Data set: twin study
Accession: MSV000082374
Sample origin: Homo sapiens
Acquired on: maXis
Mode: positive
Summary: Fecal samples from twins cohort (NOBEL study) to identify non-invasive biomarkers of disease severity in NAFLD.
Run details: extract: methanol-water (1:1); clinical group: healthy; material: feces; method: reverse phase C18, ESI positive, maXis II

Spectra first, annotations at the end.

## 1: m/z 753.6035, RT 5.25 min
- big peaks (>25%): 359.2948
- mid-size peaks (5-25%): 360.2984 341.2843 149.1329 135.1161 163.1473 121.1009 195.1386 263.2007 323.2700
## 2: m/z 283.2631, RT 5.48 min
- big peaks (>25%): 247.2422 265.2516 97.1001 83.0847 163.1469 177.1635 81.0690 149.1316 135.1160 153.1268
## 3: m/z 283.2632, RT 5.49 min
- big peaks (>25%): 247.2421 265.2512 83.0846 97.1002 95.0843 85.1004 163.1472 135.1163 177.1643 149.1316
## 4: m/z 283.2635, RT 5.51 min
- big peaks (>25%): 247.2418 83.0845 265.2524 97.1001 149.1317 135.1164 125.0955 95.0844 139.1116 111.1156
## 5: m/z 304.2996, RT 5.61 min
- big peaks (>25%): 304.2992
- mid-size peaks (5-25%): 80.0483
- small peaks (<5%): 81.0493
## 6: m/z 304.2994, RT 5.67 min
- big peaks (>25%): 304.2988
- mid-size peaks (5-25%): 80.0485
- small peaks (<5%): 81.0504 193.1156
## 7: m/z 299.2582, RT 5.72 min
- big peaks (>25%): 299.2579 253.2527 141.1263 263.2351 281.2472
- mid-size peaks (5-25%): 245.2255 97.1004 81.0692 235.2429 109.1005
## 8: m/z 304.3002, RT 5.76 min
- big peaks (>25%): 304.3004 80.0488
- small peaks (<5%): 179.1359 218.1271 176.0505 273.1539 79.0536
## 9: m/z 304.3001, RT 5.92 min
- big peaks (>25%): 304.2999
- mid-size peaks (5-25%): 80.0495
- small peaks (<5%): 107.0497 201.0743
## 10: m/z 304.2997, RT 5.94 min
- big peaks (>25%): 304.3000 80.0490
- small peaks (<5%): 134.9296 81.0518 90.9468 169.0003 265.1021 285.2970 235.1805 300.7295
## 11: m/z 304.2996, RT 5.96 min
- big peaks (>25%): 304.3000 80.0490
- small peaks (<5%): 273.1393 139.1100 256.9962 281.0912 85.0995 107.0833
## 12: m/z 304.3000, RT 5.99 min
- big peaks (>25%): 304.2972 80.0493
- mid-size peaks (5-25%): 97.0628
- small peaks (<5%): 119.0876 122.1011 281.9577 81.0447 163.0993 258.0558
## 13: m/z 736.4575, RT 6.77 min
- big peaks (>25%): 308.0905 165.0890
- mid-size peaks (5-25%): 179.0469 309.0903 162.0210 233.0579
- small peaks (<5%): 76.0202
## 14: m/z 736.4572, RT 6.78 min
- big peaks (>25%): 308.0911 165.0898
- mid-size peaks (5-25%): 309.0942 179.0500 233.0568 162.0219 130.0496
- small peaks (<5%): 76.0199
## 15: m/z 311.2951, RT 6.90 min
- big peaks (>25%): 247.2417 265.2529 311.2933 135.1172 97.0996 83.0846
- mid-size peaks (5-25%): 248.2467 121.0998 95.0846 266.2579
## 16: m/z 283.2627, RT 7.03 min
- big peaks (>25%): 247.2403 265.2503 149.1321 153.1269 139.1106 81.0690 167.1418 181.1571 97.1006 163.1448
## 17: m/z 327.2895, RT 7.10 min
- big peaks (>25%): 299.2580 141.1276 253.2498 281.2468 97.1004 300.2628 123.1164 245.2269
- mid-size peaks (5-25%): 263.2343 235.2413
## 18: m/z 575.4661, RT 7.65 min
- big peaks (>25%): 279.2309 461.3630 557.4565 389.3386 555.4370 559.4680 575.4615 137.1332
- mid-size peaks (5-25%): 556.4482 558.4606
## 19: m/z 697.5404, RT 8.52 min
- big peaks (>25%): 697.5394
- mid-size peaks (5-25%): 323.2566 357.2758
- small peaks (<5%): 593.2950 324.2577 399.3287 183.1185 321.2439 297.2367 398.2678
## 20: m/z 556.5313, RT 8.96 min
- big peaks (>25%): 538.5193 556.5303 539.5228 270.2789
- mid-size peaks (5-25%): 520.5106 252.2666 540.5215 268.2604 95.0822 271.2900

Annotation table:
1 (753.6035): Ion formula C48H81O6+; adduct and structure open.
Peak formulas, by exact mass: 359.2948: C24H39O2+; 263.2007: C17H27O2+; 163.1473: C12H19+; 135.1161: C10H15+; 121.1009: C9H13+
2 (283.2631): Ion formula C18H35O2+; adduct and structure open.
Peak formulas, by exact mass: 265.2516: C18H33O+ (loss of H2O); 247.2422: C18H31+ (loss of 2 H2O); 153.1268: C10H17O+; 149.1316: C11H17+; 135.1160: C10H15+; 97.1001: C7H13+; 83.0847: C6H11+; 81.0690: C6H9+
3 (283.2632): Ion formula C18H35O2+; adduct and structure open.
Peak formulas, by exact mass: 265.2512: C18H33O+ (loss of H2O); 247.2421: C18H31+ (loss of 2 H2O); 149.1316: C11H17+; 135.1163: C10H15+; 97.1002: C7H13+; 95.0843: C7H11+; 85.1004: C6H13+; 83.0846: C6H11+
4 (283.2635): Ion formula C18H35O2+; adduct and structure open.
Peak formulas, by exact mass: 265.2524: C18H33O+ (loss of H2O); 247.2418: C18H31+ (loss of 2 H2O); 149.1317: C11H17+; 139.1116: C9H15O+; 135.1164: C10H15+; 125.0955: C8H13O+; 111.1156: C8H15+; 97.1001: C7H13+; 95.0844: C7H11+; 83.0845: C6H11+
5 (304.2996): Ion formula C21H38N+; adduct and structure open.
Peak formulas, by exact mass: 304.2992: C21H38N+ precursor; 80.0483: C5H6N+
6 (304.2994): Ion formula C21H38N+; adduct and structure open.
Peak formulas, by exact mass: 304.2988: C21H38N+ precursor; 80.0485: C5H6N+
7 (299.2582): Ion formula C18H35O3+; adduct and structure open.
Peak formulas, by exact mass: 299.2579: C18H35O3+ precursor; 281.2472: C18H33O2+ (loss of H2O); 263.2351: C18H31O+ (loss of 2 H2O); 253.2527: C17H33O+ (loss of CH2O2); 245.2255: C18H29+ (loss of 3 H2O); 141.1263: C9H17O+; 109.1005: C8H13+; 97.1004: C7H13+; 81.0692: C6H9+
8 (304.3002): Ion formula C21H38N+; adduct and structure open.
Peak formulas, by exact mass: 304.3004: C21H38N+ precursor; 80.0488: C5H6N+; 79.0536: C6H7+
9 (304.3001): Ion formula C21H38N+; adduct and structure open. Likely class: Pyridines and derivatives.
Peak formulas, by exact mass: 304.2999: C21H38N+ precursor; 80.0495: C5H6N+
10 (304.2997): Ion formula C21H38N+; adduct and structure open.
Peak formulas, by exact mass: 304.3000: C21H38N+ precursor; 80.0490: C5H6N+
11 (304.2996): Ion formula C21H38N+; adduct and structure open.
Peak formulas, by exact mass: 304.3000: C21H38N+ precursor; 80.0490: C5H6N+
12 (304.3000): Ion formula C21H38N+; adduct and structure open.
Peak formulas, by exact mass: 304.2972: C21H38N+ precursor; 80.0493: C5H6N+
13 (736.4575): C39H66N3O8S+; most likely C39H65N3O8S as [M+H]+. No structure assigned.
Peak formulas, by exact mass: 165.0890: C8H11N3O+•; 162.0210: C5H8NO3S+
14 (736.4572): Ion formula C39H66N3O8S+; adduct and structure open.
Peak formulas, by exact mass: 179.0500: C8H9N3S+•; 165.0898: C10H13O2+; 162.0219: C5H8NO3S+; 130.0496: C5H8NO3+
15 (311.2951): C20H39O2+; most likely C20H38O2 as [M+H]+. No structure assigned.
Peak formulas, by exact mass: 311.2933: C20H39O2+ precursor; 247.2417: C18H31+ (loss of C2H8O2); 135.1172: C10H15+; 121.0998: C9H13+; 95.0846: C7H11+; 83.0846: C6H11+
16 (283.2627): Ion formula C18H35O2+; adduct and structure open.
Peak formulas, by exact mass: 265.2503: C18H33O+ (loss of H2O); 247.2403: C18H31+ (loss of 2 H2O); 181.1571: C12H21O+; 167.1418: C11H19O+; 153.1269: C10H17O+; 149.1321: C11H17+; 139.1106: C9H15O+; 97.1006: C7H13+; 81.0690: C6H9+
17 (327.2895): C20H39O3+; most likely C20H38O3 as [M+H]+. No structure assigned.
Peak formulas, by exact mass: 299.2580: C18H35O3+ (loss of C2H4); 281.2468: C18H33O2+ (loss of C2H6O); 235.2413: C17H31+ (loss of C3H8O3); 141.1276: C9H17O+; 123.1164: C9H15+; 97.1004: C7H13+
Possible structures for C20H38O3 [M+H]+ (probability): ethyl 10-oxooctadecanoate, CCCCCCCCC(=O)CCCCCCCCC(=O)OCC: 25%; other: 75%
18 (575.4661): Tentative composition C36H63O5+.
Peak formulas, by exact mass: 557.4565: C36H61O4+ (loss of H2O); 556.4482: C36H60O4+•; 461.3630: C29H49O4+; 389.3386: C26H45O2+; 279.2309: C18H31O2+
19 (697.5404): No annotation.
20 (556.5313): C34H70NO4+; most likely C34H69NO4 as [M+H]+. No structure assigned.
Peak formulas, by exact mass: 556.5303: C34H70NO4+ precursor; 538.5193: C34H68NO3+ (loss of H2O); 270.2789: C17H36NO+; 252.2666: C17H34N+
